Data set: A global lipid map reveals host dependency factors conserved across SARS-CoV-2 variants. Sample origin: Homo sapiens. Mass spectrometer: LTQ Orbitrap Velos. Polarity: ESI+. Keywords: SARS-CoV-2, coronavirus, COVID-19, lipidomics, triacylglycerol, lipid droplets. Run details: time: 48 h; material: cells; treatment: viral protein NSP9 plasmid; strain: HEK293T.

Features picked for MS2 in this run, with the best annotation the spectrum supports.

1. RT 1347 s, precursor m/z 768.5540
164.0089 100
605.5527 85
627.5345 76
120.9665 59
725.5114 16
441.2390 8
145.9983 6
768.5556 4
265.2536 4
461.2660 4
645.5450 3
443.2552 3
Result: [M+Na]+ of PE 36:1, C41H80NO8P.
Annotated peaks: 145.9983 = C2H6NNaO3P+; 164.0089 = C2H8NNaO4P+; 441.2390 = C21H39NaO6P+; 605.5527 = C39H73O4+; 627.5345 = C39H72NaO4+; 725.5114 = C39H75NaO8P+ (C2H5N lost); 768.5556 = C41H80NNaO8P+ (precursor)

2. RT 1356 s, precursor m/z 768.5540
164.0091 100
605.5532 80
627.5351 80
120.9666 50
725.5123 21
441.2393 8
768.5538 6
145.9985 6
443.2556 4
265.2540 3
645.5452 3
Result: [M+Na]+ of PE 36:1, C41H80NO8P.
Annotated peaks: 145.9985 = C2H6NNaO3P+; 164.0091 = C2H8NNaO4P+; 441.2393 = C21H39NaO6P+; 605.5532 = C39H73O4+; 627.5351 = C39H72NaO4+; 725.5123 = C39H75NaO8P+ (C2H5N lost); 768.5538 = C41H80NNaO8P+ (precursor)

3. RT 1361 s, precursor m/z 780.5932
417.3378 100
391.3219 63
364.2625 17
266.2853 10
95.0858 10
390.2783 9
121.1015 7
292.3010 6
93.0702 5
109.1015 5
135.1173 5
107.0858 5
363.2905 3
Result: The ion is C45H83NO7P+. Likely class: Glycerophospholipids.
Annotated peaks: 93.0702 = C7H9+; 95.0858 = C7H11+; 107.0858 = C8H11+; 109.1015 = C8H13+; 121.1015 = C9H13+; 135.1173 = C10H15+; 266.2853 = C18H36N+; 292.3010 = C20H38N+; 364.2625 = C18H39NO4P+; 390.2783 = C20H41NO4P+; 391.3219 = C25H43O3+; 417.3378 = C27H45O3+

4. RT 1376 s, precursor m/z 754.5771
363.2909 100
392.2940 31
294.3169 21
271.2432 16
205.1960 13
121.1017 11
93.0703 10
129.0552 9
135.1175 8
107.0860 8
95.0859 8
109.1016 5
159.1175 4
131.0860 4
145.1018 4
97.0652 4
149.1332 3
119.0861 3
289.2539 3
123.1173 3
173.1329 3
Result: The ion is C43H81NO7P+. Likely class: Glycerophospholipids.
Annotated peaks: 93.0703 = C7H9+; 95.0859 = C7H11+; 107.0860 = C8H11+; 109.1016 = C8H13+; 121.1017 = C9H13+; 129.0552 = C6H9O3+; 135.1175 = C10H15+; 159.1175 = C12H15+; 205.1960 = C15H25+; 271.2432 = C20H31+; 294.3169 = C20H40N+; 363.2909 = C23H39O3+; 392.2940 = C20H43NO4P+

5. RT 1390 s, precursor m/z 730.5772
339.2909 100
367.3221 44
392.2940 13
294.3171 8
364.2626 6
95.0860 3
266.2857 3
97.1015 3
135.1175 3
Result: The ion is C41H81NO7P+. Likely class: Glycerophospholipids.
Annotated peaks: 294.3171 = C20H40N+; 339.2909 = C21H39O3+; 364.2626 = C18H39NO4P+; 367.3221 = C23H43O3+; 392.2940 = C20H43NO4P+

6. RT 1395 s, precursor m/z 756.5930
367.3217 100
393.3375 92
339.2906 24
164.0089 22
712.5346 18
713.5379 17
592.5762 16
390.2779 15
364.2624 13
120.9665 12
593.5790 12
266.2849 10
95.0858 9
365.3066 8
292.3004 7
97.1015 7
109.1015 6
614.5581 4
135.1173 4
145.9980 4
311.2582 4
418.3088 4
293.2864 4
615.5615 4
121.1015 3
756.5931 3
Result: The ion is C43H83NO7P+. Likely class: Glycerophospholipids.
Annotated peaks: 95.0858 = C7H11+; 97.1015 = C7H13+; 109.1015 = C8H13+; 135.1173 = C10H15+; 266.2849 = C18H36N+; 292.3004 = C20H38N+; 339.2906 = C21H39O3+; 364.2624 = C18H39NO4P+; 365.3066 = C23H41O3+; 367.3217 = C23H43O3+; 390.2779 = C20H41NO4P+; 393.3375 = C25H45O3+; 713.5379 = C40H76NO7P+•; 756.5931 = C43H83NO7P+ (precursor)

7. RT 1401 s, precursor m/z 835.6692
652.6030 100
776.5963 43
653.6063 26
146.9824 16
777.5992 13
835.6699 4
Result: [M+Na]+ of SM 42:2;O2, C47H93N2O6P.
Annotated peaks: 146.9824 = C2H5NaO4P+; 652.6030 = C42H79NNaO2+; 776.5963 = C44H84NNaO6P+ (C3H9N lost); 835.6699 = C47H93N2NaO6P+ (precursor)

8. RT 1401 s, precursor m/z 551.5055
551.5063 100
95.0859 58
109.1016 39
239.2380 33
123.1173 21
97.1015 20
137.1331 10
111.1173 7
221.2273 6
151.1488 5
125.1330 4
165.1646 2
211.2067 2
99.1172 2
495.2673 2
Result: The ion is C35H67O4+. Likely class: Glycerolipids.
Annotated peaks: 95.0859 = C7H11+; 97.1015 = C7H13+; 109.1016 = C8H13+; 111.1173 = C8H15+; 123.1173 = C9H15+; 125.1330 = C9H17+; 137.1331 = C10H17+; 151.1488 = C11H19+; 165.1646 = C12H21+; 221.2273 = C16H29+; 239.2380 = C16H31O+; 551.5063 = C35H67O4+ (precursor)

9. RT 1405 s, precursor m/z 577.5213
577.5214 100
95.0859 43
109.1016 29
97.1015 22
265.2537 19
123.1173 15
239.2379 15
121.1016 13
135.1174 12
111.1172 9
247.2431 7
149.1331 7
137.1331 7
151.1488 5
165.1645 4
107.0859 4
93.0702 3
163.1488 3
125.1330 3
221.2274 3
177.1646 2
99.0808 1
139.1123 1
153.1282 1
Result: The ion is C37H69O4+. Likely class: Glycerolipids.
Annotated peaks: 93.0702 = C7H9+; 95.0859 = C7H11+; 97.1015 = C7H13+; 107.0859 = C8H11+; 109.1016 = C8H13+; 111.1172 = C8H15+; 121.1016 = C9H13+; 123.1173 = C9H15+; 125.1330 = C9H17+; 135.1174 = C10H15+; 137.1331 = C10H17+; 149.1331 = C11H17+; 151.1488 = C11H19+; 163.1488 = C12H19+; 165.1645 = C12H21+; 221.2274 = C16H29+; 239.2379 = C16H31O+; 247.2431 = C18H31+; 265.2537 = C18H33O+; 577.5214 = C37H69O4+ (precursor)

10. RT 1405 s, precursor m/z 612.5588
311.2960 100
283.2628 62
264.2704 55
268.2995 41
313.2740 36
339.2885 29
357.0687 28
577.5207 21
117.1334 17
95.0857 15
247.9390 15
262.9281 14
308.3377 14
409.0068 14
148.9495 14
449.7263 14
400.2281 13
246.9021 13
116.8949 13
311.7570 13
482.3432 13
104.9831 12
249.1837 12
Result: [M+NH4]+ of DG 16:0_18:1, C37H70O5 (rule-based lipid annotation).
Annotated peaks: 95.0857 = C7H11+; 104.9831 = C2HO5+; 264.2704 = C18H34N+; 311.2960 = C20H39O2+; 313.2740 = C19H37O3+; 577.5207 = C37H69O4+ (H2O + NH3 lost)

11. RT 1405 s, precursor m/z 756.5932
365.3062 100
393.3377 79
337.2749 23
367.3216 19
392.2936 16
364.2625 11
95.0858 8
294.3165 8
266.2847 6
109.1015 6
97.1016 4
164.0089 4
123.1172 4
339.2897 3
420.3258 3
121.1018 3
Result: The ion is C43H83NO7P+. Likely class: Glycerophospholipids.
Annotated peaks: 95.0858 = C7H11+; 97.1016 = C7H13+; 109.1015 = C8H13+; 266.2847 = C18H36N+; 294.3165 = C20H40N+; 337.2749 = C21H37O3+; 364.2625 = C18H39NO4P+; 365.3062 = C23H41O3+; 367.3216 = C23H43O3+; 392.2936 = C20H43NO4P+; 393.3377 = C25H45O3+

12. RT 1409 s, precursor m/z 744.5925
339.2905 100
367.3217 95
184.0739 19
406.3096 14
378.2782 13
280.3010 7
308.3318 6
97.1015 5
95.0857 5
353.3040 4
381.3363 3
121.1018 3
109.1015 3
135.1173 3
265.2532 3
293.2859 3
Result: Likely formula C42H82NO7P ([M+H]+, ion C42H83NO7P+). Likely class: Glycerophospholipids.
Annotated peaks: 95.0857 = C7H11+; 97.1015 = C7H13+; 184.0739 = C5H15NO4P+; 280.3010 = C19H38N+; 308.3318 = C21H42N+; 339.2905 = C21H39O3+; 367.3217 = C23H43O3+; 378.2782 = C19H41NO4P+; 406.3096 = C21H45NO4P+

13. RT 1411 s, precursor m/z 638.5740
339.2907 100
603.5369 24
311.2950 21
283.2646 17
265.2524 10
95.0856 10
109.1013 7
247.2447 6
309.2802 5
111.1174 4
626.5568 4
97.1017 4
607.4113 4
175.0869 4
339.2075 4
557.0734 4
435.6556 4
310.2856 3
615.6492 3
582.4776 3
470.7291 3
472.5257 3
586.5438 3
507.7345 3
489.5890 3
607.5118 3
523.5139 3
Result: DG 18:1_18:1, C39H72O5, [M+NH4]+; diacylglycerol by its class-specific fragments.
Annotated peaks: 95.0856 = C7H11+; 109.1013 = C8H13+; 283.2646 = C18H35O2+; 309.2802 = C20H37O2+; 311.2950 = C20H39O2+; 339.2907 = C21H39O3+; 603.5369 = C39H71O4+ (H2O + NH3 lost)

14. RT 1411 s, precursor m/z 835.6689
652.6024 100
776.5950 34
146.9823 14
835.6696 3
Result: [M+Na]+ of SM 42:2;O2, C47H93N2O6P.
Annotated peaks: 146.9823 = C2H5NaO4P+; 652.6024 = C42H79NNaO2+; 776.5950 = C44H84NNaO6P+ (C3H9N lost); 835.6696 = C47H93N2NaO6P+ (precursor)

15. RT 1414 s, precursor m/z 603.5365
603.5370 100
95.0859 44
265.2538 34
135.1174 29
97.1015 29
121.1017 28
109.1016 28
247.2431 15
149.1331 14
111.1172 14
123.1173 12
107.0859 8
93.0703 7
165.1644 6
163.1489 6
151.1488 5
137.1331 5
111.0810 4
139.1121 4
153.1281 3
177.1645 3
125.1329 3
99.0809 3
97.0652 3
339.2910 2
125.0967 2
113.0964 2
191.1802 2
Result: The ion is C39H71O4+.
Annotated peaks: 93.0703 = C7H9+; 95.0859 = C7H11+; 97.0652 = C6H9O+; 97.1015 = C7H13+; 99.0809 = C6H11O+; 107.0859 = C8H11+; 109.1016 = C8H13+; 111.0810 = C7H11O+; 111.1172 = C8H15+; 113.0964 = C7H13O+; 121.1017 = C9H13+; 123.1173 = C9H15+; 125.0967 = C8H13O+; 125.1329 = C9H17+; 135.1174 = C10H15+; 137.1331 = C10H17+; 139.1121 = C9H15O+; 149.1331 = C11H17+; 151.1488 = C11H19+; 153.1281 = C10H17O+; 163.1489 = C12H19+; 165.1644 = C12H21+; 177.1645 = C13H21+; 247.2431 = C18H31+; 265.2538 = C18H33O+; 339.2910 = C21H39O3+; 603.5370 = C39H71O4+ (precursor)

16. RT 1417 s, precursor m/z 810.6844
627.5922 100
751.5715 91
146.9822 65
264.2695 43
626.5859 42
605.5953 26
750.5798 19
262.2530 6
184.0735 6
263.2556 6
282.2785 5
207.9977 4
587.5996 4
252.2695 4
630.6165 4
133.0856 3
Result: Head-group and chain ions give hexosylceramide: HexCer 18:1;O2/24:1, C48H91NO8, [M+H]+.
Annotated peaks: 262.2530 = C18H32N+; 264.2695 = C18H34N+

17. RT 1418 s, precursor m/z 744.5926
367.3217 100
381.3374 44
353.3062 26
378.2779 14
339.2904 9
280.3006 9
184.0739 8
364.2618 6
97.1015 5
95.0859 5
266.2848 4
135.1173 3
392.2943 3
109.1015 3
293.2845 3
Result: Likely formula C42H82NO7P ([M+H]+, ion C42H83NO7P+). Likely class: Glycerophospholipids.
Annotated peaks: 95.0859 = C7H11+; 97.1015 = C7H13+; 184.0739 = C5H15NO4P+; 266.2848 = C18H36N+; 280.3006 = C19H38N+; 339.2904 = C21H39O3+; 353.3062 = C22H41O3+; 364.2618 = C18H39NO4P+; 367.3217 = C23H43O3+; 378.2779 = C19H41NO4P+; 381.3374 = C24H45O3+

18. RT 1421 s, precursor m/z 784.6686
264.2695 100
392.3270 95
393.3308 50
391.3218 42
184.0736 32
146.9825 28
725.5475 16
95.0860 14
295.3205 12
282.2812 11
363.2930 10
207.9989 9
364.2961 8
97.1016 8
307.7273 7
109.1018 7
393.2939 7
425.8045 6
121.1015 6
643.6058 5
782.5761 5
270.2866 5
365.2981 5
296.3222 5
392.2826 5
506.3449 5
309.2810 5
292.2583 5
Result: hexosylceramide; HexCer 18:1;O2/22:0; C46H89NO8; [M+H]+.
Annotated peaks: 95.0860 = C7H11+; 97.1016 = C7H13+; 109.1018 = C8H13+; 121.1015 = C9H13+; 264.2695 = C18H34N+; 391.3218 = C25H43O3+; 643.6058 = C43H79O3+

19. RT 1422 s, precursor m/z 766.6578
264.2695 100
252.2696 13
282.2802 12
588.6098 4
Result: Likely formula C46H89NO8 ([M+H-H2O]+, ion C46H88NO7+). Likely class: Sphingolipids.
Annotated peaks: 252.2696 = C17H34N+; 264.2695 = C18H34N+; 282.2802 = C18H36NO+; 588.6098 = C40H78NO+

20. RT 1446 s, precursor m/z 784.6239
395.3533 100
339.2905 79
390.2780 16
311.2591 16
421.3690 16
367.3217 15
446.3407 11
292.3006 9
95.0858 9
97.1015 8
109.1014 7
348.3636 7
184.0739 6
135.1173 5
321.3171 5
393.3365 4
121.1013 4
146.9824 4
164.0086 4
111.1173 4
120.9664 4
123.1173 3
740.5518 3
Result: [M+H]+ of PE O-40:3, C45H86NO7P.
Annotated peaks: 95.0858 = C7H11+; 97.1015 = C7H13+; 109.1014 = C8H13+; 121.1013 = C9H13+; 135.1173 = C10H15+; 184.0739 = C5H15NO4P+; 292.3006 = C20H38N+; 311.2591 = C19H35O3+; 321.3171 = C22H41O+; 339.2905 = C21H39O3+; 348.3636 = C24H46N+; 367.3217 = C23H43O3+; 390.2780 = C20H41NO4P+; 395.3533 = C25H47O3+; 421.3690 = C27H49O3+; 446.3407 = C24H49NO4P+
